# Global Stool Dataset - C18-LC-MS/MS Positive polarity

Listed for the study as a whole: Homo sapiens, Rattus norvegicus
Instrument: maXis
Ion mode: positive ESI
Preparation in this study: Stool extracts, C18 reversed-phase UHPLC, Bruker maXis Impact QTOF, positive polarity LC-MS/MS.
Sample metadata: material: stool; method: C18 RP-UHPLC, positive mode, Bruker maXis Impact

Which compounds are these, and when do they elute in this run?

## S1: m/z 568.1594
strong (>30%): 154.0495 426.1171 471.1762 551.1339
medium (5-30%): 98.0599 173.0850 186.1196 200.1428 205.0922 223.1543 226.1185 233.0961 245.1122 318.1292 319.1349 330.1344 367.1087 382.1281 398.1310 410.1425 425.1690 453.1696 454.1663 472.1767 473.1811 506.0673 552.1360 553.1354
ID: The ion is C24H30N3O11S+. RT = 3.2 min.
Peak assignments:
  98.0599 C5H8NO+
  154.0495 C7H8NO3+
  200.1428 C14H18N+
  223.1543 C10H23O5+
  226.1185 C10H16N3O3+
  245.1122 C10H17N2O5+
  425.1690 C23H25N2O6+ (CH5NO5S lost)
  453.1696 C21H29N2O7S+ (C3HNO4 lost)
  454.1663 C20H28N3O7S+ (C4H2O4 lost)
  471.1762 C24H27N2O8+ (H3NO3S lost)
  551.1339 C24H27N2O11S+ (NH3 lost)
  553.1354 C23H27N3O11S+•

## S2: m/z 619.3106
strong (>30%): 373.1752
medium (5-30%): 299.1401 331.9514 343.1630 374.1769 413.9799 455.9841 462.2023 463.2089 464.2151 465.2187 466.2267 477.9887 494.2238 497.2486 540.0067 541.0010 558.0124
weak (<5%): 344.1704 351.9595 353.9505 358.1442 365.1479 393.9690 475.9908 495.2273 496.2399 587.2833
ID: Likely formula C34H42N4O7 ([M+H]+, ion C34H43N4O7+). Likely class: Tetrapyrroles and derivatives. RT = 5.4 min.
Peak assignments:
  299.1401 C17H19N2O3+
  343.1630 C19H23N2O4+
  344.1704 C16H26NO7+
  358.1442 C23H20NO3+
  373.1752 C20H25N2O5+
  463.2089 C28H31O6+ (C6H12N4O lost)
  464.2151 C26H30N3O5+ (C8H13NO2 lost)
  494.2238 C27H32N3O6+ (C7H11NO lost)
  496.2399 C27H34N3O6+ (C7H9NO lost)
  587.2833 C33H39N4O6+ (CH4O lost)

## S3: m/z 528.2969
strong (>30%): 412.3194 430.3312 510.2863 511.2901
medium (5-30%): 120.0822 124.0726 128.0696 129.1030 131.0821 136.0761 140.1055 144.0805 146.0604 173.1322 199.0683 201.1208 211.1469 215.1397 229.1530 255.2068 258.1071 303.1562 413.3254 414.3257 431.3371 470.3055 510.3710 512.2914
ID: Likely formula C27H45NO7S ([M+H]+, ion C27H46NO7S+). RT = 4.4 min.
Peak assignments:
  128.0696 C6H10NO2+
  136.0761 C8H10NO+
  144.0805 C10H10N+
  146.0604 C9H8NO+
  173.1322 C13H17+
  211.1469 C16H19+
  303.1562 C18H23O4+
  430.3312 C27H44NO3+ (H2O4S lost)
  510.2863 C27H44NO6S+ (H2O lost)

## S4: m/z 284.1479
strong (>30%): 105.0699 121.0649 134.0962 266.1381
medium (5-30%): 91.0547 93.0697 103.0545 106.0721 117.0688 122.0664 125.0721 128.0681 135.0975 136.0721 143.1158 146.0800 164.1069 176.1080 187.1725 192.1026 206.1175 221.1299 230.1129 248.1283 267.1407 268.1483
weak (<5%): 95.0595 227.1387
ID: Likely formula C14H21NO5 ([M+H]+, ion C14H22NO5+). RT = 0.7 min.
Peak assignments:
  91.0547 C7H7+ (C7H15NO5 lost)
  93.0697 C7H9+ (C7H13NO5 lost)
  103.0545 C8H7+ (C6H15NO5 lost)
  105.0699 C8H9+ (C6H13NO5 lost)
  117.0688 C9H9+ (C5H13NO5 lost)
  121.0649 C8H9O+ (C6H13NO4 lost)
  134.0962 C9H12N+ (C5H10O5 lost)
  146.0800 C6H12NO3+ (C8H10O2 lost)
  164.1069 C10H14NO+ (C4H8O4 lost)
  192.1026 C11H14NO2+ (C3H8O3 lost)
  206.1175 C12H16NO2+ (C2H6O3 lost)
  248.1283 C14H18NO3+ (2 H2O lost)
  266.1381 C14H20NO4+ (H2O lost)
Possible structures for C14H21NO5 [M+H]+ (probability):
  OCC1C(O)C(O)C(O)CN1CC(O)c1ccccc1 13%
  3,4,5,6-tetrahydroxy-2-(2-phenylethylamino)hexanal, O=CC(NCCc1ccccc1)C(O)C(O)C(O)CO 10%
  other 77%

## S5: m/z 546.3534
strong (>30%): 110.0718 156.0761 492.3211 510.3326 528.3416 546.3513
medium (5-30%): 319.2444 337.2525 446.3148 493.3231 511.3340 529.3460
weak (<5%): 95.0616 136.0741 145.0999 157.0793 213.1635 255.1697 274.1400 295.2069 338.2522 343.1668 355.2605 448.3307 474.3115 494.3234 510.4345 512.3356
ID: [M+H]+, C30H47N3O6, CC(CCC(=O)NC(Cc1c[nH]cn1)C(=O)O)C1CCC2C3C(O)CC4CC(O)CCC4(C)C3CC(O)C12C, His-CA [level 2]. RT = 5.6 min.
Peak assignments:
  110.0718 C5H8N3+ histidine immonium
  156.0761 C6H10N3O2+
  213.1635 C16H21+
  295.2069 C21H27O+
  337.2525 C24H33O+
  446.3148 C29H40N3O+ (CH8O5 lost)
  448.3307 C29H42N3O+ (CH6O5 lost)
  474.3115 C30H40N3O2+ (H8O4 lost)
  492.3211 C30H42N3O3+ (3 H2O lost)
  510.3326 C30H44N3O4+ (2 H2O lost)
  528.3416 C30H46N3O5+ (H2O lost)
  546.3513 C30H48N3O6+ (precursor)

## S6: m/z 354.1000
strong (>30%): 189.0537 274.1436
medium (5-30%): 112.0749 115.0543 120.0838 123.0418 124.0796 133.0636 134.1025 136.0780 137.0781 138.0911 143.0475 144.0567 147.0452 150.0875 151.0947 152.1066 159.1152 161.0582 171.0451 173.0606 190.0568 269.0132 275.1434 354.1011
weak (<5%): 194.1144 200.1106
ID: Likely formula C16H19NO6S ([M+H]+, ion C16H20NO6S+). RT = 5.4 min.
Peak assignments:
  112.0749 C6H10NO+
  115.0543 C9H7+
  120.0838 C5H14NS+
  133.0636 C9H9O+
  136.0780 C5H14NOS+
  138.0911 C8H12NO+
  152.1066 C9H14NO+
  189.0537 C11H9O3+ (C5H11NO3S lost)
  274.1436 C16H20NO3+ (SO3 lost)
  354.1011 C16H20NO6S+ (precursor)
Possible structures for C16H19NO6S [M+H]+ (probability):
  O=C(C=CC=Cc1ccc(O)c(OS(=O)(=O)O)c1)N1CCCCC1 (in silico) 8%
  O=C(C=CC=Cc1ccc(OS(=O)(=O)O)c(O)c1)N1CCCCC1 (in silico) 7%
  other 85%

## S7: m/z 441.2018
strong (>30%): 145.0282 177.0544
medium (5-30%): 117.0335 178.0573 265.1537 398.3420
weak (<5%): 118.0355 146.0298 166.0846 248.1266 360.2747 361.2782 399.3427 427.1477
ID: C24H28N2O6, [M+H]+: Diferuloyl putrescine or an isomer (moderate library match). Oc1ccc(C=CC(=O)NCCCCNC(=O)C=Cc2ccc(O)c(OC)c2)cc1OC. RT = 5.3 min.
Peak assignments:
  117.0335 C8H5O+
  145.0282 C9H5O2+
  177.0544 C10H9O3+
  248.1266 C14H18NO3+ (C10H11NO3 lost)
  265.1537 C14H21N2O3+ (C10H8O3 lost)

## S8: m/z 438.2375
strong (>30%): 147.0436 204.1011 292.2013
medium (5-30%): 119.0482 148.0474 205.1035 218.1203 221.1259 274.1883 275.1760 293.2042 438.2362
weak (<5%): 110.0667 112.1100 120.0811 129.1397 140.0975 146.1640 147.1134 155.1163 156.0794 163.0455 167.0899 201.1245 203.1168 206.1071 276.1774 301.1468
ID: Level 3: C25H31N3O4 | [M+H]+ | Dicoumaroyl Spermidine or isomer | O=C(C=Cc1ccc(O)cc1)NCCCCNCCCNC(=O)C=Cc1ccc(O)cc1. RT = 4.1 min.
Peak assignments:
  119.0482 C8H7O+
  146.1640 C7H20N3+
  147.0436 C9H7O2+
  203.1168 C12H15N2O+
  204.1011 C12H14NO2+
  275.1760 C16H23N2O2+ (C9H9NO2 lost)
  292.2013 C16H26N3O2+ (C9H6O2 lost)
  438.2362 C25H32N3O4+ (precursor)

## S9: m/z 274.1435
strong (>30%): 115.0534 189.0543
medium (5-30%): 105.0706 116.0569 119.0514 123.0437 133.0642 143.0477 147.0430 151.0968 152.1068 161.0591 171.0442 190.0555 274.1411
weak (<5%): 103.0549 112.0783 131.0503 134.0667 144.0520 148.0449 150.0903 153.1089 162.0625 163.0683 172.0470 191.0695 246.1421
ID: The ion is C16H20NO3+. RT = 5.6 min.
Peak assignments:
  105.0706 C8H9+ (C8H11NO3 lost)
  115.0534 C9H7+ (C7H13NO3 lost)
  123.0437 C7H7O2+ (C9H13NO lost)
  133.0642 C9H9O+ (C7H11NO2 lost)
  143.0477 C10H7O+ (C6H13NO2 lost)
  147.0430 C9H7O2+ (C7H13NO lost)
  152.1068 C9H14NO+ (C7H6O2 lost)
  161.0591 C10H9O2+ (C6H11NO lost)
  171.0442 C11H7O2+ (C5H13NO lost)
  189.0543 C11H9O3+ (C5H11N lost)
  274.1411 C16H20NO3+ (precursor)

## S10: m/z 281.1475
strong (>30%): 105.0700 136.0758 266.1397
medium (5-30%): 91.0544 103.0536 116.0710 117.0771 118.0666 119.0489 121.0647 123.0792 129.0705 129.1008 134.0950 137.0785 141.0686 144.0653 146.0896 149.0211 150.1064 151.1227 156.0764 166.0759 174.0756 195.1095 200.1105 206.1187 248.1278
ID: Likely formula C14H20N2O4 ([M+H]+, ion C14H21N2O4+). RT = 0.7 min.
Peak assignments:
  91.0544 C7H7+ (C7H14N2O4 lost)
  103.0536 C8H7+ (C6H14N2O4 lost)
  105.0700 C8H9+ (C6H12N2O4 lost)
  116.0710 C5H10NO2+ (C9H11NO2 lost)
  119.0489 C8H7O+ (C6H14N2O3 lost)
  121.0647 C8H9O+ (C6H12N2O3 lost)
  123.0792 C8H11O+ (C6H10N2O3 lost)
  129.0705 C10H9+ (C4H12N2O4 lost)
  129.1008 C6H13N2O+ (C8H8O3 lost)
  134.0950 C9H12N+ (C5H9NO4 lost)
  136.0758 C8H10NO+ (C6H11NO3 lost)
  141.0686 C11H9+ (C3H12N2O4 lost)
  144.0653 C6H10NO3+ (C8H11NO lost)
  151.1227 C9H15N2+ (C5H6O4 lost)
  174.0756 C7H12NO4+ (C7H9N lost)

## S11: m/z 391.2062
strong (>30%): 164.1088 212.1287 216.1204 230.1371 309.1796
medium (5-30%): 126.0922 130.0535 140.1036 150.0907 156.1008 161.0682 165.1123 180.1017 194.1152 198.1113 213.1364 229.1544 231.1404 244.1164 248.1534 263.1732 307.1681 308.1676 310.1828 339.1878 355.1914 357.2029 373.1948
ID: Likely formula C17H30N2O8 ([M+H]+, ion C17H31N2O8+). RT = 1.3 min.
Peak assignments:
  126.0922 C7H12NO+
  150.0907 C9H12NO+
  156.1008 C8H14NO2+
  180.1017 C10H14NO2+
  198.1113 C10H16NO3+ (C7H15NO5 lost)
  212.1287 C11H18NO3+ (C6H13NO5 lost)
  229.1544 C11H21N2O3+ (C6H10O5 lost)
  230.1371 C11H20NO4+ (C6H11NO4 lost)
  244.1164 C11H18NO5+ (C6H13NO3 lost)
  263.1732 C15H23N2O2+ (C2H8O6 lost)
  308.1676 C13H26NO7+ (C4H5NO lost)
  309.1796 C16H25N2O4+ (CH6O4 lost)
  373.1948 C17H29N2O7+ (H2O lost)
Possible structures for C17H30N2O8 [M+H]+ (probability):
  CC(C)CC(NCC(=O)C(O)C(O)C(O)CO)C(=O)N1CCCC1C(=O)O (in silico) 12%
  CCC(C)C(NCC(=O)C(O)C(O)C(O)CO)C(=O)N1CCCC1C(=O)O (in silico) 4%
  other 84%

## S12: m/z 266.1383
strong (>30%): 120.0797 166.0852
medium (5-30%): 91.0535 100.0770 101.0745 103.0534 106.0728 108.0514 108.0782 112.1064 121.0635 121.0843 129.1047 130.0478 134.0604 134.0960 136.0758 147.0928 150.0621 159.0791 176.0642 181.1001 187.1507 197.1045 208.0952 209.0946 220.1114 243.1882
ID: The ion is C14H20NO4+. RT = 0.6 min.
Peak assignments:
  91.0535 C7H7+ (C7H13NO4 lost)
  103.0534 C8H7+ (C6H13NO4 lost)
  120.0797 C8H10N+ (C6H10O4 lost)
  121.0635 C8H9O+ (C6H11NO3 lost)
  134.0604 C8H8NO+ (C6H12O3 lost)
  134.0960 C9H12N+ (C5H8O4 lost)
  136.0758 C8H10NO+ (C6H10O3 lost)
  159.0791 C11H11O+ (C3H9NO3 lost)
  166.0852 C9H12NO2+ (C5H8O2 lost)
  208.0952 C11H14NO3+ (C3H6O lost)

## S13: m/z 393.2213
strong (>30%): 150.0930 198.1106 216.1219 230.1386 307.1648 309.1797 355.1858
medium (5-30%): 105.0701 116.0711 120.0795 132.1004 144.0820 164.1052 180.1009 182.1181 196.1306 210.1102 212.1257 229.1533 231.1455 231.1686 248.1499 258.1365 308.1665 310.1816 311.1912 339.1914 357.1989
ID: Likely formula C17H32N2O8 ([M+H]+, ion C17H33N2O8+). RT = 1.3 min.
Peak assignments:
  105.0701 C8H9+
  116.0711 C5H10NO2+
  120.0795 C8H10N+
  180.1009 C10H14NO2+
  182.1181 C10H16NO2+
  198.1106 C10H16NO3+ (C7H17NO5 lost)
  216.1219 C10H18NO4+ (C7H15NO4 lost)
  229.1533 C11H21N2O3+ (C6H12O5 lost)
  230.1386 C11H20NO4+ (C6H13NO4 lost)
  231.1686 C11H23N2O3+ (C6H10O5 lost)
  248.1499 C11H22NO5+ (C6H11NO3 lost)
  307.1648 C16H23N2O4+ (CH10O4 lost)
  309.1797 C16H25N2O4+ (CH8O4 lost)
  339.1914 C17H27N2O5+ (3 H2O lost)
  357.1989 C17H29N2O6+ (2 H2O lost)

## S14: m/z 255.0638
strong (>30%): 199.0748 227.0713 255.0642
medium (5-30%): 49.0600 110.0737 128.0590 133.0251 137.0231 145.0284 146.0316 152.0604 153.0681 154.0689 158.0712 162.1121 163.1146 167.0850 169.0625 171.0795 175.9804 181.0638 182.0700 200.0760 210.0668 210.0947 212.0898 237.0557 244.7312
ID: The ion is C15H11O4+. RT = 5.0 min.
Peak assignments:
  137.0231 C7H5O3+ (C8H6O lost)
  145.0284 C9H5O2+ (C6H6O2 lost)
  167.0850 C13H11+ (C2O4 lost)
  171.0795 C12H11O+ (C3O3 lost)
  181.0638 C13H9O+ (C2H2O3 lost)
  199.0748 C13H11O2+ (C2O2 lost)
  227.0713 C14H11O3+ (CO lost)
  237.0557 C15H9O3+ (H2O lost)
  255.0642 C15H11O4+ (precursor)
Possible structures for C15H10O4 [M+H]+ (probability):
  Hispidol, O=C1C(=Cc2ccc(O)cc2)Oc2cc(O)ccc21 10%
  other 90%

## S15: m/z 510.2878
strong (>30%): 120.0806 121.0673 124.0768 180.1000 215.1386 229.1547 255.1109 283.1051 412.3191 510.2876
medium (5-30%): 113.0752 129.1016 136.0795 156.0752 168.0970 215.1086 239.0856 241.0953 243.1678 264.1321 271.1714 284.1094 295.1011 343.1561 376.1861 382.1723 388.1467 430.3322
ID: The ion is C27H44NO6S+. This ion alone may not settle the call. RT = 4.4 min.
Peak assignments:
  120.0806 C8H10N+
  121.0673 C5H13OS+
  136.0795 C5H14NOS+
  215.1086 C11H19O2S+
  239.0856 C19H11+
  241.0953 C11H15NO5+•
  255.1109 C12H17NO5+•
  271.1714 C15H27O2S+
  283.1051 C13H17NO6+•
  295.1011 C15H19O4S+
  343.1561 C17H27O5S+ (C10H17NO lost)
  412.3191 C27H42NO2+ (H2O4S lost)
  430.3322 C27H44NO3+ (SO3 lost)
  510.2876 C27H44NO6S+ (precursor)

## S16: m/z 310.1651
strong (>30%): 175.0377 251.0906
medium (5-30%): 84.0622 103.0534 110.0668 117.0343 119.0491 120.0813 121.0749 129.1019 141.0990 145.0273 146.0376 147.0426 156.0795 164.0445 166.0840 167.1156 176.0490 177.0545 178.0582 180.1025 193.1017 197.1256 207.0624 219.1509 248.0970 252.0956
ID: The ion is C16H24NO5+. RT = 3.1 min.
Peak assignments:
  103.0534 C8H7+
  117.0343 C8H5O+ (C8H19NO4 lost)
  119.0491 C8H7O+ (C8H17NO4 lost)
  120.0813 C8H10N+ (C8H14O5 lost)
  145.0273 C9H5O2+ (C7H19NO3 lost)
  147.0426 C9H7O2+ (C7H17NO3 lost)
  156.0795 C11H10N+ (C5H14O5 lost)
  177.0545 C10H9O3+ (C6H15NO2 lost)
  180.1025 C10H14NO2+ (C6H10O3 lost)
  193.1017 C15H13+ (CH11NO5 lost)
  251.0906 C13H15O5+ (C3H9N lost)

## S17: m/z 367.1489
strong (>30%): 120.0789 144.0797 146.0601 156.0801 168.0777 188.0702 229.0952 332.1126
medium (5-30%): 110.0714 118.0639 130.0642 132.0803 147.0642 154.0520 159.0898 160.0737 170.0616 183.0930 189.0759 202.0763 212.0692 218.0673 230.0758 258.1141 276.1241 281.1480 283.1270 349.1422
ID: [M+H]+ of C17H22N2O7. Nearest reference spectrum 1-beta-D-Glucopyranosyl-L-tryptophan, C1(O)C(O)C(O)C(CO)OC1n1cc(CC(N)C(=O)O)c2ccccc21; the fit is partial, so an isomer is as likely. RT = 0.8 min.
Peak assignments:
  118.0639 C8H8N+
  130.0642 C9H8N+
  132.0803 C9H10N+
  144.0797 C10H10N+
  146.0601 C9H8NO+
  154.0520 C10H6N2+•
  156.0801 C11H10N+
  168.0777 C9H12O3+•
  188.0702 C11H10NO2+ (C6H13NO5 lost)
  202.0763 C16H10+•
  218.0673 C11H10N2O3+•
  229.0952 C13H13N2O2+ (C4H10O5 lost)
  276.1241 C15H18NO4+ (C2H5NO3 lost)
  332.1126 C17H18NO6+ (H2O + NH3 lost)

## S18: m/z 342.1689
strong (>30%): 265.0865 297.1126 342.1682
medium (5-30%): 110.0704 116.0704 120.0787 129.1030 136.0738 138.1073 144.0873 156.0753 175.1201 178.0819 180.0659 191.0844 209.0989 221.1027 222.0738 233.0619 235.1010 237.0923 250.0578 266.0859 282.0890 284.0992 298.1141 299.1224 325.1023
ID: The ion is C20H24NO4+. Likely class: Aporphines. RT = 3.3 min.
Peak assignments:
  116.0704 C5H10NO2+
  180.0659 C9H10NO3+ (C11H14O lost)
  191.0844 C15H11+ (C5H13NO4 lost)
  221.1027 C12H15NO3+•
  265.0865 C17H13O3+ (C3H11NO lost)
  282.0890 C17H14O4+•
  297.1126 C18H17O4+ (C2H7N lost)
  342.1682 C20H24NO4+ (precursor)
